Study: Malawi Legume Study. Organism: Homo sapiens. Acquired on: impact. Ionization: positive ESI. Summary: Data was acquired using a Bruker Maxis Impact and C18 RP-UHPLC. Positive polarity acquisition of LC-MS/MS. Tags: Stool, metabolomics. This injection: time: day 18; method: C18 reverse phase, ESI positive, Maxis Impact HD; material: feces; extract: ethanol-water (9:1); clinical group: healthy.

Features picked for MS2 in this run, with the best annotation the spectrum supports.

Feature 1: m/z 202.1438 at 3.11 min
[85.065,6] [C5H9O+] [86.096,64] [C5H12N+] [87.100,6] [95.019,10] [95.084,5] [C7H11+] [114.998,6] [118.086,6] [C5H12NO2+ (loss of C5H8O)] [132.078,7] [132.103,100] [C6H14NO2+ (loss of C4H6O)] [133.110,6] [137.096,5] [C9H13O+ (loss of CH7NO2)] [156.138,29] [C9H18NO+ (loss of CH2O2)] [157.132,7] [162.098,15] [169.991,5] [170.995,5] [172.036,8] [173.130,6] [175.116,5] [188.118,6] [194.017,6] [202.148,15]
Ion C10H20NO3+, likely [M+H]+ of C10H19NO3; structure open. Class: Carboxylic acids and derivatives. Estimated probability 0.94.

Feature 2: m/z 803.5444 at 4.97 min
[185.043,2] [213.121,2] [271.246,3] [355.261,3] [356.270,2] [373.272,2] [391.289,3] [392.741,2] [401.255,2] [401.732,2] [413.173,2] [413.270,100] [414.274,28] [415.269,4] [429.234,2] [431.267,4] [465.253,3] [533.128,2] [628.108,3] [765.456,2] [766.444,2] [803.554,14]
Composition C48H76NaO8+; not identified further. Class: Steroids and steroid derivatives. Estimated probability 1.00.

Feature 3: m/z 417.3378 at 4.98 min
[109.097,8] [119.088,8] [127.113,10] [C8H15O+] [135.118,7] [C10H15+] [159.113,10] [165.127,7] [C11H17O+] [173.129,14] [176.155,8] [215.179,7] [C16H23+] [227.186,10] [271.212,11] [273.215,7] [327.698,8] [347.138,9] [363.301,9] [381.318,67] [C27H41O+ (loss of 2 H2O)] [382.323,19] [383.330,8] [387.262,7] [399.325,100] [C27H43O2+ (loss of H2O)] [400.327,20] [415.252,14]
Composition C27H45O3+; not identified further. Estimated probability 0.97.
Chance of each structure for C27H44O3 [M+H]+: epoxy-7alpha-hydroxycholesterol, CC(CCC1OC1(C)C)C1CCC2C3C(O)C=C4CC(O)CCC4(C)C3CCC12C (23%) | Secalciferol, C=C1CCC(O)CC1=CC=C1CCCC2(C)C1CCC2C(C)CCC(O)C(C)(C)O (13%) | Tacalcitol, C=C1C(=CC=C2CCCC3(C)C2CCC3C(C)CCC(O)C(C)C)CC(O)CC1O (8%) | other (56%)

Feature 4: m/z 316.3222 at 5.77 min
[81.051,3] [81.070,6] [C6H9+] [83.082,2] [93.071,3] [C7H9+] [95.088,3] [C7H11+] [136.072,3] [147.104,3] [149.062,21] [158.923,4] [197.978,3] [213.194,3] [222.946,3] [268.299,9] [C18H38N+ (loss of CH4O2)] [276.256,3] [279.878,3] [280.303,4] [C19H38N+ (loss of 2 H2O)] [281.301,3] [296.302,7] [298.314,40] [C19H40NO+ (loss of H2O)] [299.316,4] [307.145,3] [316.322,100] [precursor]
Composition C19H42NO2+; not identified further. Estimated probability 0.95.

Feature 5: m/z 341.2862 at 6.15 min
[81.070,8] [C6H9+] [95.086,8] [C7H11+] [107.085,12] [C8H11+] [111.083,12] [123.118,12] [C9H15+] [149.132,15] [C11H17+] [159.118,11] [C12H15+] [161.132,12] [C12H17+] [173.131,14] [175.154,11] [187.151,7] [C14H19+] [201.161,8] [213.168,9] [215.179,16] [C16H23+] [227.178,9] [C17H23+] [229.197,7] [C17H25+] [253.195,9] [C19H25+ (loss of C5H12O)] [258.207,7] [301.150,7] [323.274,60] [C24H35+ (loss of H2O)] [324.282,18] [341.285,100] [precursor]
Composition C24H37O+; not identified further. Estimated probability 0.91.
